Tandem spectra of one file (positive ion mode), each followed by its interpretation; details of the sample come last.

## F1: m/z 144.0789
[(103.0521, 6) <C8H7+ loss of C2H3N>; (115.0524, 93) <C9H7+ loss of CH3N>; (116.0578, 16); (117.0560, 59); (117.0668, 42); (118.0616, 7); (127.0528, 15) <C10H7+ loss of NH3>; (128.0489, 9) <C9H6N+ loss of CH4>; (142.0638, 16); (144.0790, 100) <precursor>]
ID: Ion formula C10H10N+; adduct and structure open. Retention 1.8 min.

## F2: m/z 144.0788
[(103.0522, 7) <C8H7+ loss of C2H3N>; (115.0526, 94) <C9H7+ loss of CH3N>; (116.0576, 14); (117.0562, 57); (117.0669, 46); (118.0623, 5); (127.0528, 13) <C10H7+ loss of NH3>; (128.0487, 10) <C9H6N+ loss of CH4>; (142.0638, 14); (144.0791, 100) <precursor>]
ID: Ion formula C10H10N+; adduct and structure open. Retention 1.9 min.

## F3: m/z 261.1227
[(98.0581, 39) <C5H8NO+>; (107.0471, 100) <C7H7O+ hydroxybenzyl>; (108.0511, 8); (113.0691, 12) <C5H9N2O+>; (119.0472, 13) <C8H7O+>; (136.0743, 89) <C8H10NO+ tyrosine immonium>; (137.0766, 7); (154.0721, 28); (155.0798, 26) <C7H11N2O2+ from *C1NC(=O)C2CCCN2C1=O>; (261.1236, 13) <precursor>]
ID: C14H16N2O3, seen as [M+H]+. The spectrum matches cyclo(tyrosyl-prolyl), O=C1NC(Cc2ccc(O)cc2)C(=O)N2CCCC12 (MSI level 2). Retention 2.3 min.

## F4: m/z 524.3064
[(126.0538, 4) <C6H8NO2+>; (183.1491, 10) <C10H19N2O+>; (195.1122, 3); (211.1436, 10) <C11H19N2O2+>; (217.1181, 35); (218.1207, 4); (314.1706, 100); (315.1750, 16); (316.1780, 3); (524.3083, 11) <precursor>]
ID: Likely formula C25H41N5O7 ([M+H]+, ion C25H42N5O7+). Retention 3.5 min.
Chance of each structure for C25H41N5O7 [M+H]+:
- 0.16 CCC(C)C(NC(=O)C1CCCN1)C(=O)N1CCCC1C(=O)N1CCCC1C(=O)NC(C(=O)O)C(C)O (in silico)
- 0.08 CC(C)CC(NC(=O)C1CCCN1)C(=O)N1CCCC1C(=O)N1CCCC1C(=O)NC(C(=O)O)C(C)O (in silico)
- 0.76 something else

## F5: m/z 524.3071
[(126.0533, 3); (183.1491, 10) <C10H19N2O+>; (195.1126, 3); (211.1438, 12); (217.1179, 32); (218.1199, 4); (308.1940, 3); (314.1707, 100); (315.1743, 15); (524.3079, 11) <precursor>]
ID: Likely formula C25H41N5O7 ([M+H]+, ion C25H42N5O7+). Retention 3.5 min.
Chance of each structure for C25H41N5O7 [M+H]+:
- 0.16 CCC(C)C(NC(=O)C1CCCN1)C(=O)N1CCCC1C(=O)N1CCCC1C(=O)NC(C(=O)O)C(C)O (in silico)
- 0.08 CC(C)CC(NC(=O)C1CCCN1)C(=O)N1CCCC1C(=O)N1CCCC1C(=O)NC(C(=O)O)C(C)O (in silico)
- 0.76 something else

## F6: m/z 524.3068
[(126.0533, 3); (183.1487, 9) <C10H19N2O+>; (211.1437, 12); (217.1180, 38); (218.1211, 3); (308.1962, 3); (314.1708, 100); (315.1737, 15); (316.1765, 3); (524.3087, 10) <precursor>]
ID: Likely formula C25H41N5O7 ([M+H]+, ion C25H42N5O7+). Class: Polypeptides. Retention 3.6 min.
Chance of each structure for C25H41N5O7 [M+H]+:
- 0.16 CCC(C)C(NC(=O)C1CCCN1)C(=O)N1CCCC1C(=O)N1CCCC1C(=O)NC(C(=O)O)C(C)O (in silico)
- 0.08 CC(C)CC(NC(=O)C1CCCN1)C(=O)N1CCCC1C(=O)N1CCCC1C(=O)NC(C(=O)O)C(C)O (in silico)
- 0.76 something else

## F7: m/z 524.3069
[(126.0535, 3); (183.1491, 11) <C10H19N2O+>; (195.1127, 3); (211.1439, 10); (217.1183, 36); (218.1212, 4); (308.1960, 3); (314.1710, 100); (315.1743, 14); (524.3075, 10) <precursor>]
ID: Likely formula C25H41N5O7 ([M+H]+, ion C25H42N5O7+). Retention 3.6 min.
Chance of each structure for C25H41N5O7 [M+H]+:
- 0.16 CCC(C)C(NC(=O)C1CCCN1)C(=O)N1CCCC1C(=O)N1CCCC1C(=O)NC(C(=O)O)C(C)O (in silico)
- 0.08 CC(C)CC(NC(=O)C1CCCN1)C(=O)N1CCCC1C(=O)N1CCCC1C(=O)NC(C(=O)O)C(C)O (in silico)
- 0.76 something else

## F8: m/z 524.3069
[(126.0539, 3); (183.1487, 11) <C10H19N2O+>; (195.1126, 3); (211.1440, 11); (217.1181, 35); (218.1217, 4); (244.1288, 8); (314.1707, 100); (315.1737, 14); (524.3069, 12) <precursor>]
ID: Likely formula C25H41N5O7 ([M+H]+, ion C25H42N5O7+). Retention 3.8 min.
Chance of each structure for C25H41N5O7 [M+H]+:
- 0.16 CCC(C)C(NC(=O)C1CCCN1)C(=O)N1CCCC1C(=O)N1CCCC1C(=O)NC(C(=O)O)C(C)O (in silico)
- 0.08 CC(C)CC(NC(=O)C1CCCN1)C(=O)N1CCCC1C(=O)N1CCCC1C(=O)NC(C(=O)O)C(C)O (in silico)
- 0.76 something else

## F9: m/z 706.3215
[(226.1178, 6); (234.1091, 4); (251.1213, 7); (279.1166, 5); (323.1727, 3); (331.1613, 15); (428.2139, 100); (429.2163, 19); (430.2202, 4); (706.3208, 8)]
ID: Likely formula C32H47N7O9S ([M+H]+, ion C32H48N7O9S+). Retention 4.0 min.
Chance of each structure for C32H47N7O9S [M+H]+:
- 0.21 CSCCC(N)C(=O)NC(Cc1ccccc1)C(=O)N1CCCC1C(=O)N1CCCC1C(=O)NC(CCC(N)=O)C(=O)NC(CO)C(=O)O (in silico)
- 0.79 something else

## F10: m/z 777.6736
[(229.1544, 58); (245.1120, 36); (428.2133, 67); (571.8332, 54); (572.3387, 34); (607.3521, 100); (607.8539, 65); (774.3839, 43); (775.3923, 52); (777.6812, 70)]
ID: No confident match or formula. Retention 6.5 min.

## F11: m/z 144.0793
[(103.0534, 13) <C8H7+ loss of C2H3N>; (115.0525, 99) <C9H7+ loss of CH3N>; (116.0568, 23); (117.0576, 62); (127.0517, 29) <C10H7+ loss of NH3>; (128.0476, 22) <C9H6N+ loss of CH4>; (128.9398, 9); (129.0562, 7); (142.0640, 23); (144.0791, 100) <precursor>]
ID: Ion formula C10H10N+; adduct and structure open. Class: Indoles and derivatives. Retention 7.3 min.

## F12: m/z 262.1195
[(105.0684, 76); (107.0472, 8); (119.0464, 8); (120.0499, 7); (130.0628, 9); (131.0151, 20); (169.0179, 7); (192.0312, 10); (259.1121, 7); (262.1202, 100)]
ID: No confident match or formula. Retention 7.4 min.

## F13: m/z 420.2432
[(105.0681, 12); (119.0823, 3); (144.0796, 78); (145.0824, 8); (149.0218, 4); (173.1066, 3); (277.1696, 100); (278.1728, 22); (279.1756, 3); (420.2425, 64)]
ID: Unknown. Retention 8.5 min.

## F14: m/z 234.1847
[(95.0471, 3); (95.0835, 18) <C7H11+>; (103.0514, 5); (105.0437, 2); (105.0680, 100) <C8H9+>; (106.0718, 10); (122.0950, 5) <C8H12N+>; (130.1251, 2)]
ID: Ion formula C15H24NO+; adduct and structure open. Retention 8.5 min.

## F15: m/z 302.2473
[(103.0527, 5) <C8H7+>; (105.0682, 100) <C8H9+>; (106.0717, 10); (122.0951, 21) <C8H12N+>; (148.0749, 4); (302.2482, 9) <precursor>]
ID: Ion formula C20H32NO+; adduct and structure open. Retention 11.1 min.

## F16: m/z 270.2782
[(102.0890, 18) <C5H12NO+>; (158.1535, 96) <C9H20NO+>; (159.1560, 7); (270.2787, 100) <precursor>]
ID: Likely formula C17H35NO ([M+H]+, ion C17H36NO+). Retention 11.2 min.
Chance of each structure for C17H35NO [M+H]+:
- 0.14 N-octylnonanamide, CCCCCCCCNC(=O)CCCCCCCC
- 0.09 N-(2-ethylhexyl)-3,5,5-trimethylhexanamide, CCCCC(CC)CNC(=O)CC(C)CC(C)(C)C
- 0.06 7-methyl-N-octyloctanamide, CCCCCCCCNC(=O)CCCCCC(C)C
- 0.71 something else

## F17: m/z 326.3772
[(109.1016, 1); (114.9591, 1); (157.0563, 1); (184.2065, 2); (185.2099, 1); (186.2210, 18) <C12H28N+>; (187.2253, 3); (326.3773, 100) <precursor>]
ID: Didecyl-dimethylammonium, CCCCCCCCCC[N+](C)(C)CCCCCCCCCC or a close isomer (C22H48N, [M]+). Retention 11.9 min.
Chance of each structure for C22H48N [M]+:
- 0.96 Didecyl-dimethylammonium, CCCCCCCCCC[N+](C)(C)CCCCCCCCCC
- 0.04 something else

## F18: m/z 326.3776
[(109.1005, 1); (184.2054, 3) <C12H26N+>; (185.2087, 1); (186.2211, 19) <C12H28N+>; (187.2236, 2); (326.3770, 100) <precursor>]
ID: Didecyl-dimethylammonium, CCCCCCCCCC[N+](C)(C)CCCCCCCCCC or a close isomer (C22H48N, [M]+). Class: Organonitrogen compounds. Retention 11.9 min.
Chance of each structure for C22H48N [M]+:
- 0.96 Didecyl-dimethylammonium, CCCCCCCCCC[N+](C)(C)CCCCCCCCCC
- 0.04 something else

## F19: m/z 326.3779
[(184.2038, 1) <C12H26N+>; (186.2213, 20) <C12H28N+>; (187.2252, 1); (326.3770, 100) <precursor>]
ID: Didecyl-dimethylammonium, CCCCCCCCCC[N+](C)(C)CCCCCCCCCC or a close isomer (C22H48N, [M]+). Retention 11.9 min.
Chance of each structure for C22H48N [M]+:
- 0.96 Didecyl-dimethylammonium, CCCCCCCCCC[N+](C)(C)CCCCCCCCCC
- 0.04 something else

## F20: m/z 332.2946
[(95.0841, 3); (97.0994, 3); (103.0511, 2); (105.0679, 100) <C8H9+>; (106.0715, 6); (109.0990, 3); (122.0947, 27) <C8H12N+>; (123.0984, 4); (228.2317, 2); (332.2942, 29) <precursor>]
ID: Likely formula C22H37NO ([M+H]+, ion C22H38NO+). Class: Fatty Acyls. Retention 12.8 min.
Chance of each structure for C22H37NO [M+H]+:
- 0.30 phenylethylamide 331, CCCCCCCCCCCCCC(=O)NCCc1ccccc1
- 0.70 something else

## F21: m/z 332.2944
[(103.0526, 4) <C8H7+>; (105.0679, 100) <C8H9+>; (106.0719, 7); (109.0985, 2); (122.0948, 33) <C8H12N+>; (228.2314, 2); (332.2934, 23) <precursor>]
ID: Likely formula C22H37NO ([M+H]+, ion C22H38NO+). Retention 12.8 min.
Chance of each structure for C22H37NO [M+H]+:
- 0.30 phenylethylamide 331, CCCCCCCCCCCCCC(=O)NCCc1ccccc1
- 0.70 something else

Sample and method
Sample origin: Xenorhabdus
MS platform: impact
Preparation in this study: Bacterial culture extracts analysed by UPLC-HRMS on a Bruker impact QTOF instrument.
Study design: UPLC-HRMS screen of 30 entomopathogenic bacterial strains of the genera Xenorhabdus and Photorhabdus. Culture extracts of each strain were measured alongside blanks and medium controls to compare their metabolite profiles.
Dataset: Xenorhabdus Photorhabdus GoetheUni
